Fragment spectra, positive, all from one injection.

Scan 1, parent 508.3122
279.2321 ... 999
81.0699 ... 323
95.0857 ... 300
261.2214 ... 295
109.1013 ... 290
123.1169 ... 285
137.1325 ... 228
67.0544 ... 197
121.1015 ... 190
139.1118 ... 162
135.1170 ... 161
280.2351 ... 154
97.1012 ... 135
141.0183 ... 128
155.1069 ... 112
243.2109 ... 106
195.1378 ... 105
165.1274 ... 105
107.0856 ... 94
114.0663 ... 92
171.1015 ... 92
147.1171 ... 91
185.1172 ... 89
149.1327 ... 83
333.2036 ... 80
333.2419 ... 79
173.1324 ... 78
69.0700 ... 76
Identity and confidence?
Likely formula C24H42O10 ([M+NH4]+, ion C24H46NO10+). Likely class: Fatty Acyls. (p = 0.94). RT = 7.8 min CE 35.
Assigned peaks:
  333.2419 C21H33O3+
  279.2321 C18H31O2+
  261.2214 C18H29O+
  243.2109 C18H27+
  195.1378 C12H19O2+
  185.1172 C10H17O3+
  173.1324 C13H17+
  171.1015 C9H15O3+
  165.1274 C11H17O+
  155.1069 C9H15O2+
  149.1327 C11H17+
  147.1171 C11H15+
  141.0183 C6H5O4+
  139.1118 C9H15O+
  137.1325 C10H17+
  135.1170 C10H15+
  123.1169 C9H15+
  121.1015 C9H13+
  109.1013 C8H13+
  107.0856 C8H11+
  97.1012 C7H13+
  95.0857 C7H11+
  81.0699 C6H9+
  69.0700 C5H9+
  67.0544 C5H7+
Possible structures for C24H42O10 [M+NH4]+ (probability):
  12-Hydroxy-13-O-glucuronoside-octadec-9Z-enoate, CCCCCC(O)C(CC=CCCCCCCCC(=O)O)OC1OC(C(=O)O)C(O)C(O)C1O, p=0.11
  12-O-Glucuronoside-13-hydroxyoctadec-9Z-enoate, CCCCCC(OC1OC(C(=O)O)C(O)C(O)C1O)C(O)CC=CCCCCCCCC(=O)O, p=0.11
  9-Hydroxy-10-O-glucuronoside-12Z-octadecenoate, CCCCCC=CCC(OC1OC(C(=O)O)C(O)C(O)C1O)C(O)CCCCCCCC(=O)O, p=0.06
  10-Hydroxy-octadec-12Z-enoate-9-glucuronide, CCCCCC=CCC(O)C(CCCCCCCC(=O)O)OC1OC(C(=O)O)C(O)C(O)C1O, p=0.04
  something else, p=0.68

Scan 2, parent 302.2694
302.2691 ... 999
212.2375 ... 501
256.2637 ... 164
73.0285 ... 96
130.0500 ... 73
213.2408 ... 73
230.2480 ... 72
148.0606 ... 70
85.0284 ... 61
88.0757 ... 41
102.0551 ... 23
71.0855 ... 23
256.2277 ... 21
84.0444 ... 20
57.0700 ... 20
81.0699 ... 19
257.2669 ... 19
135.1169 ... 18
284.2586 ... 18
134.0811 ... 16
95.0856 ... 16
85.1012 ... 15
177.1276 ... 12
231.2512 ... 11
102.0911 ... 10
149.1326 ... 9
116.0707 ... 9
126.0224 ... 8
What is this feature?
The ion is C17H36NO3+. (p = 0.93). RT = 7.9 min CE 35.
Assigned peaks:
  302.2691 C17H36NO3+ (precursor)
  256.2637 C16H34NO+ loss of CH2O2
  256.2277 C15H30NO2+ loss of C2H6O
  230.2480 C14H32NO+ loss of C3H4O2
  212.2375 C14H30N+ loss of C3H6O3
  102.0551 C4H8NO2+
  88.0757 C4H10NO+
  85.0284 C4H5O2+
  73.0285 C3H5O2+
  71.0855 C5H11+

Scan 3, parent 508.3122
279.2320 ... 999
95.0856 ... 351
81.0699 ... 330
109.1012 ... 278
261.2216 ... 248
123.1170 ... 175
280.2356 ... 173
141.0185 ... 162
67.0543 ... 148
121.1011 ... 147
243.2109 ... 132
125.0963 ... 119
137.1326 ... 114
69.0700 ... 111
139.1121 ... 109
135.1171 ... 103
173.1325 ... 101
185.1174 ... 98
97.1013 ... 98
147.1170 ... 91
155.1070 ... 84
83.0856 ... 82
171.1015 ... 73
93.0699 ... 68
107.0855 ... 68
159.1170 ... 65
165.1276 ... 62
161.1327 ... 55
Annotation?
Likely formula C24H42O10 ([M+NH4]+, ion C24H46NO10+). Likely class: Fatty Acyls. (p = 0.95). RT = 7.8 min CE 35.
Assigned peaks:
  279.2320 C18H31O2+
  261.2216 C18H29O+
  243.2109 C18H27+
  185.1174 C10H17O3+
  173.1325 C13H17+
  171.1015 C9H15O3+
  165.1276 C11H17O+
  161.1327 C12H17+
  159.1170 C12H15+
  155.1070 C9H15O2+
  147.1170 C11H15+
  141.0185 C6H5O4+
  139.1121 C9H15O+
  137.1326 C10H17+
  135.1171 C10H15+
  125.0963 C8H13O+
  123.1170 C9H15+
  121.1011 C9H13+
  109.1012 C8H13+
  107.0855 C8H11+
  97.1013 C7H13+
  95.0856 C7H11+
  93.0699 C7H9+
  83.0856 C6H11+
  81.0699 C6H9+
  69.0700 C5H9+
  67.0543 C5H7+
Possible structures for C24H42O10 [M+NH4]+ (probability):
  12-Hydroxy-13-O-glucuronoside-octadec-9Z-enoate, CCCCCC(O)C(CC=CCCCCCCCC(=O)O)OC1OC(C(=O)O)C(O)C(O)C1O, p=0.11
  12-O-Glucuronoside-13-hydroxyoctadec-9Z-enoate, CCCCCC(OC1OC(C(=O)O)C(O)C(O)C1O)C(O)CC=CCCCCCCCC(=O)O, p=0.11
  9-Hydroxy-10-O-glucuronoside-12Z-octadecenoate, CCCCCC=CCC(OC1OC(C(=O)O)C(O)C(O)C1O)C(O)CCCCCCCC(=O)O, p=0.06
  10-Hydroxy-octadec-12Z-enoate-9-glucuronide, CCCCCC=CCC(O)C(CCCCCCCC(=O)O)OC1OC(C(=O)O)C(O)C(O)C1O, p=0.04
  something else, p=0.68

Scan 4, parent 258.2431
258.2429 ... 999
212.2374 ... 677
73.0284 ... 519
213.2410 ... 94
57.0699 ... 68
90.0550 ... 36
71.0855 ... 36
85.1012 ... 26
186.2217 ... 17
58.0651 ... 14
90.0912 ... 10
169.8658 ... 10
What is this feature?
Likely formula C15H31NO2 ([M+H]+, ion C15H32NO2+). (p = 0.84). RT = 7.8 min CE 35.
Assigned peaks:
  258.2429 C15H32NO2+ (precursor)
  212.2374 C14H30N+ loss of CH2O2
  90.0550 C3H8NO2+
  73.0284 C3H5O2+
  71.0855 C5H11+
  57.0699 C4H9+

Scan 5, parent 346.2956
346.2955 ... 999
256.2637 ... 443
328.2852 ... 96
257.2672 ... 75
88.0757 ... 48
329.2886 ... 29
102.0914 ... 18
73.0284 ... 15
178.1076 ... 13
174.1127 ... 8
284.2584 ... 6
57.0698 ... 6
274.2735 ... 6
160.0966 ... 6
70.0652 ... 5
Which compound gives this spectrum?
Ion formula probably C19H40NO4+. (p = 0.81). RT = 7.8 min CE 35.
Assigned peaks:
  346.2955 C19H40NO4+ (precursor)
  328.2852 C19H38NO3+ loss of H2O
  256.2637 C16H34NO+ loss of C3H6O3
  102.0914 C5H12NO+
  88.0757 C4H10NO+

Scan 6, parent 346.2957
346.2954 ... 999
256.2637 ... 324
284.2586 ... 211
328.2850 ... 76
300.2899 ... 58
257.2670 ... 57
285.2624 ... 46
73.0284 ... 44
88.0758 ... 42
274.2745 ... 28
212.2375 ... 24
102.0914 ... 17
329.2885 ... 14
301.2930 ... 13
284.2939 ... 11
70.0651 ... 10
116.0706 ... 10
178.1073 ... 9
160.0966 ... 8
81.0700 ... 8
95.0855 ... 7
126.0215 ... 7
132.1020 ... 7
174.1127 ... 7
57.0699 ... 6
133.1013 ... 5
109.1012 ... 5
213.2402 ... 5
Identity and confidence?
Ion formula probably C19H40NO4+. (p = 0.81). RT = 7.8 min CE 35.
Assigned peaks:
  346.2954 C19H40NO4+ (precursor)
  328.2850 C19H38NO3+ loss of H2O
  300.2899 C18H38NO2+ loss of CH2O2
  284.2586 C17H34NO2+ loss of C2H6O2
  274.2745 C16H36NO2+ loss of C3H4O2
  256.2637 C16H34NO+ loss of C3H6O3
  212.2375 C14H30N+
  102.0914 C5H12NO+
  88.0758 C4H10NO+
  73.0284 C3H5O2+

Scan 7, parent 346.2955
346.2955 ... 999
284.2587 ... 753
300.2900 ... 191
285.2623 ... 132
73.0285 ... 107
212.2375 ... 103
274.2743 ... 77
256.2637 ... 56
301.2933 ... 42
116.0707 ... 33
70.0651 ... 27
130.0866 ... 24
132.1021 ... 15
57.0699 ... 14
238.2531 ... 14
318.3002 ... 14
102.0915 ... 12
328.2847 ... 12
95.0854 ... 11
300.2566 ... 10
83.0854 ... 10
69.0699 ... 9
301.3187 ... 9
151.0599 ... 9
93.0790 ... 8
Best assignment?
Likely formula C19H39NO4 ([M+H]+, ion C19H40NO4+). (p = 0.81). RT = 7.8 min CE 35.
Assigned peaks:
  346.2955 C19H40NO4+ (precursor)
  300.2900 C18H38NO2+ loss of CH2O2
  284.2587 C17H34NO2+ loss of C2H6O2
  274.2743 C16H36NO2+ loss of C3H4O2
  256.2637 C16H34NO+ loss of C3H6O3
  212.2375 C14H30N+
  116.0707 C5H10NO2+
  73.0285 C3H5O2+

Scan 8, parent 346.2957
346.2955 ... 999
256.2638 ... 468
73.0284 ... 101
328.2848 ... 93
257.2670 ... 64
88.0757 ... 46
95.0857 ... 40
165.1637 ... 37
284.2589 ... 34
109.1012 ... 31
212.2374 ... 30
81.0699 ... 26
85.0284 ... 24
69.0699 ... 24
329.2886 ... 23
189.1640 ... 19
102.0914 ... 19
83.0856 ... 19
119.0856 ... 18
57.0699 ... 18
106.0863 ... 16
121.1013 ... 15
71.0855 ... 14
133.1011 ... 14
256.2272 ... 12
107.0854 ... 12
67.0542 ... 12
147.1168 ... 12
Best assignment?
Ion formula probably C19H40NO4+. (p = 0.81). RT = 7.8 min CE 35.
Assigned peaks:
  346.2955 C19H40NO4+ (precursor)
  328.2848 C19H38NO3+ loss of H2O
  284.2589 C17H34NO2+ loss of C2H6O2
  256.2638 C16H34NO+ loss of C3H6O3
  212.2374 C14H30N+
  189.1640 C14H21+
  165.1637 C12H21+
  109.1012 C8H13+
  102.0914 C5H12NO+
  95.0857 C7H11+
  88.0757 C4H10NO+
  85.0284 C4H5O2+
  81.0699 C6H9+
  73.0284 C3H5O2+
  69.0699 C5H9+

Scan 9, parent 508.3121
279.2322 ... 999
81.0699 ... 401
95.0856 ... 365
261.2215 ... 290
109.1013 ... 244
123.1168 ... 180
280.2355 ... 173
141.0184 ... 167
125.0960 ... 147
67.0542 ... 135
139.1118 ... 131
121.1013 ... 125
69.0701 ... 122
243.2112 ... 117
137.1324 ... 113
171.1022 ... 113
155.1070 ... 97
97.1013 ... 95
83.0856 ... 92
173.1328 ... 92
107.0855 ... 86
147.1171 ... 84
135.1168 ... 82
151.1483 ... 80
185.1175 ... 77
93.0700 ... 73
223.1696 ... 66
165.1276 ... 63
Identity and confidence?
Likely formula C24H42O10 ([M+NH4]+, ion C24H46NO10+). Likely class: Fatty Acyls. (p = 0.95). RT = 7.8 min CE 35.
Assigned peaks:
  279.2322 C18H31O2+
  261.2215 C18H29O+
  243.2112 C18H27+
  223.1696 C14H23O2+
  185.1175 C10H17O3+
  173.1328 C13H17+
  171.1022 C9H15O3+
  165.1276 C11H17O+
  155.1070 C9H15O2+
  151.1483 C11H19+
  147.1171 C11H15+
  141.0184 C6H5O4+
  139.1118 C9H15O+
  137.1324 C10H17+
  135.1168 C10H15+
  125.0960 C8H13O+
  123.1168 C9H15+
  121.1013 C9H13+
  109.1013 C8H13+
  107.0855 C8H11+
  97.1013 C7H13+
  95.0856 C7H11+
  93.0700 C7H9+
  83.0856 C6H11+
  81.0699 C6H9+
  69.0701 C5H9+
  67.0542 C5H7+
Possible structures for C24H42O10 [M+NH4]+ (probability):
  12-Hydroxy-13-O-glucuronoside-octadec-9Z-enoate, CCCCCC(O)C(CC=CCCCCCCCC(=O)O)OC1OC(C(=O)O)C(O)C(O)C1O, p=0.11
  12-O-Glucuronoside-13-hydroxyoctadec-9Z-enoate, CCCCCC(OC1OC(C(=O)O)C(O)C(O)C1O)C(O)CC=CCCCCCCCC(=O)O, p=0.11
  9-Hydroxy-10-O-glucuronoside-12Z-octadecenoate, CCCCCC=CCC(OC1OC(C(=O)O)C(O)C(O)C1O)C(O)CCCCCCCC(=O)O, p=0.06
  10-Hydroxy-octadec-12Z-enoate-9-glucuronide, CCCCCC=CCC(O)C(CCCCCCCC(=O)O)OC1OC(C(=O)O)C(O)C(O)C1O, p=0.04
  something else, p=0.68

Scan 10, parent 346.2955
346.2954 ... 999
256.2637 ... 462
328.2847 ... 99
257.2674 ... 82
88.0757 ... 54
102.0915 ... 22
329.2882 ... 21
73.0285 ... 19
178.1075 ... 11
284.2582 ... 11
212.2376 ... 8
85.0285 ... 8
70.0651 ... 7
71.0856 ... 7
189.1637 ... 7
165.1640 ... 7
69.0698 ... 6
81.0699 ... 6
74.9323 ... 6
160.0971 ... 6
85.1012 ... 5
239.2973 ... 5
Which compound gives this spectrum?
Ion formula probably C19H40NO4+. (p = 0.81). RT = 7.8 min CE 35.
Assigned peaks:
  346.2954 C19H40NO4+ (precursor)
  328.2847 C19H38NO3+ loss of H2O
  256.2637 C16H34NO+ loss of C3H6O3
  102.0915 C5H12NO+
  88.0757 C4H10NO+
  73.0285 C3H5O2+

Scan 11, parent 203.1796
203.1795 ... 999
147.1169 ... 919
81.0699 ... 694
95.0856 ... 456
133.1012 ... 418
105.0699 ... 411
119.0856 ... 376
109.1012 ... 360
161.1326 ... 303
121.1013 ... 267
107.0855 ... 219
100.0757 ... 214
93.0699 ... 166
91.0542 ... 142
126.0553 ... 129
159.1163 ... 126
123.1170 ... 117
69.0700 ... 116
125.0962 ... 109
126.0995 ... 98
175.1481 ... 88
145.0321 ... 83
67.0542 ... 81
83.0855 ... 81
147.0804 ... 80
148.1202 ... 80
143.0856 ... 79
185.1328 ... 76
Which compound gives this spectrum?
The ion is C15H23+. (p = 1.00). RT = 7.8 min CE 35.
Assigned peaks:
  203.1795 C15H23+ (precursor)
  175.1481 C13H19+ loss of C2H4
  161.1326 C12H17+ loss of C3H6
  159.1163 C12H15+ loss of C3H8
  147.1169 C11H15+ loss of C4H8
  133.1012 C10H13+ loss of C5H10
  123.1170 C9H15+ loss of C6H8
  121.1013 C9H13+ loss of C6H10
  119.0856 C9H11+ loss of C6H12
  109.1012 C8H13+ loss of C7H10
  107.0855 C8H11+ loss of C7H12
  105.0699 C8H9+ loss of C7H14
  95.0856 C7H11+
  93.0699 C7H9+
  91.0542 C7H7+
  83.0855 C6H11+
  81.0699 C6H9+
  69.0700 C5H9+
  67.0542 C5H7+

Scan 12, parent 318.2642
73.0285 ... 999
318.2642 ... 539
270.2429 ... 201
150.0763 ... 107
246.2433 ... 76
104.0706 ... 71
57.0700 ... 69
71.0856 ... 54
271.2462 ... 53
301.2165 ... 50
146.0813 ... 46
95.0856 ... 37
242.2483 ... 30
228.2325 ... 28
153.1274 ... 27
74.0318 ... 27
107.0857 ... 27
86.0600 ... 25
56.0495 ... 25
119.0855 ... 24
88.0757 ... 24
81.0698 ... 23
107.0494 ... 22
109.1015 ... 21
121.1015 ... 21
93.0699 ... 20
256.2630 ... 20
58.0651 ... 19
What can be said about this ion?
Ion formula probably C17H36NO4+. (p = 0.88). RT = 7.8 min CE 35.
Assigned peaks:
  318.2642 C17H36NO4+ (precursor)
  270.2429 C16H32NO2+ loss of CH4O2
  246.2433 C14H32NO2+ loss of C3H4O2
  150.0763 C5H12NO4+
  146.0813 C6H12NO3+
  104.0706 C4H10NO2+
  73.0285 C3H5O2+
  71.0856 C5H11+
  57.0700 C4H9+

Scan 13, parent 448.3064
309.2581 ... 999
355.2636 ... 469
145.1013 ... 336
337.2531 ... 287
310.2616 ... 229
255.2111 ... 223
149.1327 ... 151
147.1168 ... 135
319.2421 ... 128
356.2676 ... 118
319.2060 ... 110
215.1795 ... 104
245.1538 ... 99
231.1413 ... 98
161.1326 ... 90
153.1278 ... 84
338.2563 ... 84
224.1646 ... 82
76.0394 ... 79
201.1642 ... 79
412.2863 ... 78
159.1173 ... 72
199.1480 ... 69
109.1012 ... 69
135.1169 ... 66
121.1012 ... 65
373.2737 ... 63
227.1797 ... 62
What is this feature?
The ion is C26H42NO5+. Likely class: Steroids and steroid derivatives. (p = 1.00). RT = 7.8 min CE 35.
Assigned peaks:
  373.2737 C24H37O3+ loss of C2H5NO2
  355.2636 C24H35O2+ loss of C2H7NO3
  337.2531 C24H33O+
  319.2421 C24H31+
  319.2060 C23H27O+
  309.2581 C23H33+
  255.2111 C19H27+
  245.1538 C16H21O2+
  227.1797 C17H23+
  224.1646 C13H22NO2+
  215.1795 C16H23+
  201.1642 C15H21+
  199.1480 C15H19+
  161.1326 C12H17+
  159.1173 C12H15+
  153.1278 C10H17O+
  149.1327 C11H17+
  147.1168 C11H15+
  145.1013 C11H13+
  135.1169 C10H15+
  121.1012 C9H13+
  109.1012 C8H13+
  76.0394 C2H6NO2+

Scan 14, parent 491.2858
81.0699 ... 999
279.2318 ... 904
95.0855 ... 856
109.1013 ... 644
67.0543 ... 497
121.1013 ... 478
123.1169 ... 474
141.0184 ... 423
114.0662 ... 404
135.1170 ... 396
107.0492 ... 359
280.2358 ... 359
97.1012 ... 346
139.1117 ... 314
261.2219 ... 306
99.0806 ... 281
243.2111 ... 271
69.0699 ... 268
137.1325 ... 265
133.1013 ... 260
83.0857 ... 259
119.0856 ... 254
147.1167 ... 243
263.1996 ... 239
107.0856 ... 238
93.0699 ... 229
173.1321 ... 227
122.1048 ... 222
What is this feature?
Likely formula C24H42O10 ([M+H]+, ion C24H43O10+). Likely class: Fatty Acyls. (p = 0.94). RT = 7.8 min CE 35.
Assigned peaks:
  279.2318 C18H31O2+
  261.2219 C18H29O+
  243.2111 C18H27+
  173.1321 C13H17+
  147.1167 C11H15+
  141.0184 C6H5O4+
  139.1117 C9H15O+
  137.1325 C10H17+
  135.1170 C10H15+
  133.1013 C10H13+
  123.1169 C9H15+
  121.1013 C9H13+
  119.0856 C9H11+
  109.1013 C8H13+
  107.0856 C8H11+
  107.0492 C7H7O+
  99.0806 C6H11O+
  97.1012 C7H13+
  95.0855 C7H11+
  93.0699 C7H9+
  83.0857 C6H11+
  81.0699 C6H9+
  69.0699 C5H9+
  67.0543 C5H7+
Possible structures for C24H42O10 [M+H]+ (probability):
  9-Hydroxy-10-O-glucuronoside-12Z-octadecenoate, CCCCCC=CCC(OC1OC(C(=O)O)C(O)C(O)C1O)C(O)CCCCCCCC(=O)O, p=0.11
  12-O-Glucuronoside-13-hydroxyoctadec-9Z-enoate, CCCCCC(OC1OC(C(=O)O)C(O)C(O)C1O)C(O)CC=CCCCCCCCC(=O)O, p=0.09
  12-Hydroxy-13-O-glucuronoside-octadec-9Z-enoate, CCCCCC(O)C(CC=CCCCCCCCC(=O)O)OC1OC(C(=O)O)C(O)C(O)C1O, p=0.06
  something else, p=0.74

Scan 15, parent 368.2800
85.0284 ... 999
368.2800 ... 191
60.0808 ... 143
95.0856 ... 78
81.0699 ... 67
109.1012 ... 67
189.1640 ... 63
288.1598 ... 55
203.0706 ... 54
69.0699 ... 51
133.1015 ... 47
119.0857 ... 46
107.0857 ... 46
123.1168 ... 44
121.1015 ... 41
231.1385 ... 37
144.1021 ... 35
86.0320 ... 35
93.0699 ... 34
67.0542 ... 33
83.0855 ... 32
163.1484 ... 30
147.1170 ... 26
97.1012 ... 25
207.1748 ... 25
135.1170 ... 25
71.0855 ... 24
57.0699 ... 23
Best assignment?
The ion is C21H38NO4+. Likely class: Fatty Acyls. (p = 1.00). RT = 7.8 min CE 35.
Assigned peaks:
  368.2800 C21H38NO4+ (precursor)
  189.1640 C14H21+
  133.1015 C10H13+
  123.1168 C9H15+
  121.1015 C9H13+
  119.0857 C9H11+
  109.1012 C8H13+
  107.0857 C8H11+
  95.0856 C7H11+
  85.0284 C4H5O2+
  81.0699 C6H9+
  69.0699 C5H9+
  60.0808 C3H10N+

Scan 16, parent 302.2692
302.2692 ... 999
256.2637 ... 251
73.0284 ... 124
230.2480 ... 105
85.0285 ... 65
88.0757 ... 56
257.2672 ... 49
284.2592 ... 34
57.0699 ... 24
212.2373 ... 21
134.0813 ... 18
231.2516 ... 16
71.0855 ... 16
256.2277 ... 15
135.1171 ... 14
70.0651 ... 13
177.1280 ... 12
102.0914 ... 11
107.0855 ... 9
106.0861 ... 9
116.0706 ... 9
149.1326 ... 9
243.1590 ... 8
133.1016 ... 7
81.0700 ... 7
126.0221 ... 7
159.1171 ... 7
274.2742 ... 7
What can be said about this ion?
Likely formula C17H35NO3 ([M+H]+, ion C17H36NO3+). (p = 0.83). RT = 7.8 min CE 35.
Assigned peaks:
  302.2692 C17H36NO3+ (precursor)
  284.2592 C17H34NO2+ loss of H2O
  256.2637 C16H34NO+ loss of CH2O2
  256.2277 C15H30NO2+ loss of C2H6O
  230.2480 C14H32NO+ loss of C3H4O2
  212.2373 C14H30N+ loss of C3H6O3
  135.1171 C10H15+
  134.0813 C5H12NO3+
  102.0914 C5H12NO+
  88.0757 C4H10NO+
  85.0285 C4H5O2+
  73.0284 C3H5O2+
  71.0855 C5H11+
  70.0651 C4H8N+
  57.0699 C4H9+

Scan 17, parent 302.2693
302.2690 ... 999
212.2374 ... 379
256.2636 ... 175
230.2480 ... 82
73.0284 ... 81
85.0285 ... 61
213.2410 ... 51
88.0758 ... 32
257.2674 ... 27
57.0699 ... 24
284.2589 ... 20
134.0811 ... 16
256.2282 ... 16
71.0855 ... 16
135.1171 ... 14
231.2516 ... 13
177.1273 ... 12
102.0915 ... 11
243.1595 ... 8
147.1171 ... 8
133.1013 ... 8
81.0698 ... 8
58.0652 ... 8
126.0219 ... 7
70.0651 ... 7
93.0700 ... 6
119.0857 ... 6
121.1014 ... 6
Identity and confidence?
Likely formula C17H35NO3 ([M+H]+, ion C17H36NO3+). (p = 0.85). RT = 7.8 min CE 35.
Assigned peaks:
  302.2690 C17H36NO3+ (precursor)
  284.2589 C17H34NO2+ loss of H2O
  256.2636 C16H34NO+ loss of CH2O2
  230.2480 C14H32NO+ loss of C3H4O2
  212.2374 C14H30N+ loss of C3H6O3
  134.0811 C5H12NO3+
  88.0758 C4H10NO+
  85.0285 C4H5O2+
  73.0284 C3H5O2+
  71.0855 C5H11+
  57.0699 C4H9+

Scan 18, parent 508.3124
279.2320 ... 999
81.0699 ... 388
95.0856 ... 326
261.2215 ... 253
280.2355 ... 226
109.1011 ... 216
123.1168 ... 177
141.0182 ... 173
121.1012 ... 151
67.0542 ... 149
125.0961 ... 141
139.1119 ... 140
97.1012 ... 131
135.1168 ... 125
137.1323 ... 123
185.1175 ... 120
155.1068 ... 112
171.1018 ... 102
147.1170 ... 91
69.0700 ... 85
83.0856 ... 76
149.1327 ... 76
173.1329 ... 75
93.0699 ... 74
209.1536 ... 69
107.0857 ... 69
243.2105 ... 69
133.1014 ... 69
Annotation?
Likely formula C24H42O10 ([M+NH4]+, ion C24H46NO10+). Likely class: Fatty Acyls. (p = 0.95). RT = 7.8 min CE 35.
Assigned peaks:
  279.2320 C18H31O2+
  261.2215 C18H29O+
  243.2105 C18H27+
  209.1536 C13H21O2+
  185.1175 C10H17O3+
  173.1329 C13H17+
  171.1018 C9H15O3+
  155.1068 C9H15O2+
  149.1327 C11H17+
  147.1170 C11H15+
  141.0182 C6H5O4+
  139.1119 C9H15O+
  137.1323 C10H17+
  135.1168 C10H15+
  133.1014 C10H13+
  125.0961 C8H13O+
  123.1168 C9H15+
  121.1012 C9H13+
  109.1011 C8H13+
  107.0857 C8H11+
  97.1012 C7H13+
  95.0856 C7H11+
  93.0699 C7H9+
  83.0856 C6H11+
  81.0699 C6H9+
  69.0700 C5H9+
  67.0542 C5H7+
Possible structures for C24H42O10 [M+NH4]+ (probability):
  12-Hydroxy-13-O-glucuronoside-octadec-9Z-enoate, CCCCCC(O)C(CC=CCCCCCCCC(=O)O)OC1OC(C(=O)O)C(O)C(O)C1O, p=0.11
  12-O-Glucuronoside-13-hydroxyoctadec-9Z-enoate, CCCCCC(OC1OC(C(=O)O)C(O)C(O)C1O)C(O)CC=CCCCCCCCC(=O)O, p=0.11
  9-Hydroxy-10-O-glucuronoside-12Z-octadecenoate, CCCCCC=CCC(OC1OC(C(=O)O)C(O)C(O)C1O)C(O)CCCCCCCC(=O)O, p=0.06
  10-Hydroxy-octadec-12Z-enoate-9-glucuronide, CCCCCC=CCC(O)C(CCCCCCCC(=O)O)OC1OC(C(=O)O)C(O)C(O)C1O, p=0.04
  something else, p=0.68

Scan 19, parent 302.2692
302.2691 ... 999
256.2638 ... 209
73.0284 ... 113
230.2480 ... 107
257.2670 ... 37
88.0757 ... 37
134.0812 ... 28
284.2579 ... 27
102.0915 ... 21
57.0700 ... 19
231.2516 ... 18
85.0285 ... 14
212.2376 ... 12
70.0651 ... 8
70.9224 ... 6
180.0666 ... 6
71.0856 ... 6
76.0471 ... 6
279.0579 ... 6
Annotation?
Likely formula C17H35NO3 ([M+H]+, ion C17H36NO3+). (p = 0.74). RT = 7.8 min CE 35.
Assigned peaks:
  302.2691 C17H36NO3+ (precursor)
  284.2579 C17H34NO2+ loss of H2O
  256.2638 C16H34NO+ loss of CH2O2
  230.2480 C14H32NO+ loss of C3H4O2
  212.2376 C14H30N+ loss of C3H6O3
  134.0812 C5H12NO3+
  102.0915 C5H12NO+
  88.0757 C4H10NO+
  85.0285 C4H5O2+
  73.0284 C3H5O2+
  57.0700 C4H9+

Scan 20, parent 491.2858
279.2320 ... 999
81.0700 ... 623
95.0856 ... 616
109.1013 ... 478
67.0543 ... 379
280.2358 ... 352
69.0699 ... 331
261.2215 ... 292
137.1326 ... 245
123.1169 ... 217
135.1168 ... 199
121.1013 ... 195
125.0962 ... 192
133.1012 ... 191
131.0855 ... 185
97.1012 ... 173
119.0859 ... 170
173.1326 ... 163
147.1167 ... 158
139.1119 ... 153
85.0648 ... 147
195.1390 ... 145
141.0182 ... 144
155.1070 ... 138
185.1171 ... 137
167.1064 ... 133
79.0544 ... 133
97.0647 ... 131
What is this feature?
Likely formula C24H42O10 ([M+H]+, ion C24H43O10+). Likely class: Fatty Acyls. (p = 0.84). RT = 7.8 min CE 35.
Assigned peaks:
  279.2320 C18H31O2+
  261.2215 C18H29O+
  185.1171 C10H17O3+
  173.1326 C13H17+
  167.1064 C10H15O2+
  155.1070 C9H15O2+
  147.1167 C11H15+
  141.0182 C6H5O4+
  139.1119 C9H15O+
  137.1326 C10H17+
  135.1168 C10H15+
  133.1012 C10H13+
  131.0855 C10H11+
  125.0962 C8H13O+
  123.1169 C9H15+
  121.1013 C9H13+
  119.0859 C9H11+
  109.1013 C8H13+
  97.1012 C7H13+
  97.0647 C6H9O+
  95.0856 C7H11+
  85.0648 C5H9O+
  81.0700 C6H9+
  79.0544 C6H7+
  69.0699 C5H9+
  67.0543 C5H7+
Possible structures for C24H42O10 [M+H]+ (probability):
  9-Hydroxy-10-O-glucuronoside-12Z-octadecenoate, CCCCCC=CCC(OC1OC(C(=O)O)C(O)C(O)C1O)C(O)CCCCCCCC(=O)O, p=0.10
  12-Hydroxy-13-O-glucuronoside-octadec-9Z-enoate, CCCCCC(O)C(CC=CCCCCCCCC(=O)O)OC1OC(C(=O)O)C(O)C(O)C1O, p=0.08
  12-O-Glucuronoside-13-hydroxyoctadec-9Z-enoate, CCCCCC(OC1OC(C(=O)O)C(O)C(O)C1O)C(O)CC=CCCCCCCCC(=O)O, p=0.08
  something else, p=0.74

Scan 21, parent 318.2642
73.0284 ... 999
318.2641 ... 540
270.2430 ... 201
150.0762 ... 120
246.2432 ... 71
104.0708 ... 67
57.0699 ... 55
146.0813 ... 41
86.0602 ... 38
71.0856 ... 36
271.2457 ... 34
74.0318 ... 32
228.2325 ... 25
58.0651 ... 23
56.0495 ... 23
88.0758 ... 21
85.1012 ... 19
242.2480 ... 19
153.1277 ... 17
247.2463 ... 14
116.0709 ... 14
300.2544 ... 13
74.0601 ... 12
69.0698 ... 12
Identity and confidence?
Ion formula probably C17H36NO4+. (p = 0.88). RT = 7.8 min CE 35.
Assigned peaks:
  318.2641 C17H36NO4+ (precursor)
  270.2430 C16H32NO2+ loss of CH4O2
  246.2432 C14H32NO2+ loss of C3H4O2
  150.0762 C5H12NO4+
  146.0813 C6H12NO3+
  104.0708 C4H10NO2+
  73.0284 C3H5O2+
  57.0699 C4H9+

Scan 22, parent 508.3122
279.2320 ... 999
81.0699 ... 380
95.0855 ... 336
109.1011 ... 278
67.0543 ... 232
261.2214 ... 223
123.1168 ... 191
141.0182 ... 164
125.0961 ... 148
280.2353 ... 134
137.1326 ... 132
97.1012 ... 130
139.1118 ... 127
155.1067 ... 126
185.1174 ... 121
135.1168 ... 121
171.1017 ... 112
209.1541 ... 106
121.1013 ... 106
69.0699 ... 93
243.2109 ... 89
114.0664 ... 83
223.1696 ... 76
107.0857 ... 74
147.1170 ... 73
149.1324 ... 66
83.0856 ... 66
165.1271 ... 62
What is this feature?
Likely formula C24H42O10 ([M+NH4]+, ion C24H46NO10+). Likely class: Fatty Acyls. (p = 0.94). RT = 7.8 min CE 35.
Assigned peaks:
  279.2320 C18H31O2+
  261.2214 C18H29O+
  243.2109 C18H27+
  223.1696 C14H23O2+
  209.1541 C13H21O2+
  185.1174 C10H17O3+
  171.1017 C9H15O3+
  165.1271 C11H17O+
  155.1067 C9H15O2+
  149.1324 C11H17+
  147.1170 C11H15+
  141.0182 C6H5O4+
  139.1118 C9H15O+
  137.1326 C10H17+
  135.1168 C10H15+
  125.0961 C8H13O+
  123.1168 C9H15+
  121.1013 C9H13+
  109.1011 C8H13+
  107.0857 C8H11+
  97.1012 C7H13+
  95.0855 C7H11+
  83.0856 C6H11+
  81.0699 C6H9+
  69.0699 C5H9+
  67.0543 C5H7+
Possible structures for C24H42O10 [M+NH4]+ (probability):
  12-Hydroxy-13-O-glucuronoside-octadec-9Z-enoate, CCCCCC(O)C(CC=CCCCCCCCC(=O)O)OC1OC(C(=O)O)C(O)C(O)C1O, p=0.11
  12-O-Glucuronoside-13-hydroxyoctadec-9Z-enoate, CCCCCC(OC1OC(C(=O)O)C(O)C(O)C1O)C(O)CC=CCCCCCCCC(=O)O, p=0.11
  9-Hydroxy-10-O-glucuronoside-12Z-octadecenoate, CCCCCC=CCC(OC1OC(C(=O)O)C(O)C(O)C1O)C(O)CCCCCCCC(=O)O, p=0.06
  10-Hydroxy-octadec-12Z-enoate-9-glucuronide, CCCCCC=CCC(O)C(CCCCCCCC(=O)O)OC1OC(C(=O)O)C(O)C(O)C1O, p=0.04
  something else, p=0.68

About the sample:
MS platform: Thermo Orbitrap Exploris 480
Study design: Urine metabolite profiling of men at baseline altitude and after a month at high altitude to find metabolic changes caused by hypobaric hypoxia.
Run details: run type: pooled QC; chromatography: Reversed phase; ACQUITY UPLC HSS C18 (100 x 2.1mm,1.8um); material: Urine
Study: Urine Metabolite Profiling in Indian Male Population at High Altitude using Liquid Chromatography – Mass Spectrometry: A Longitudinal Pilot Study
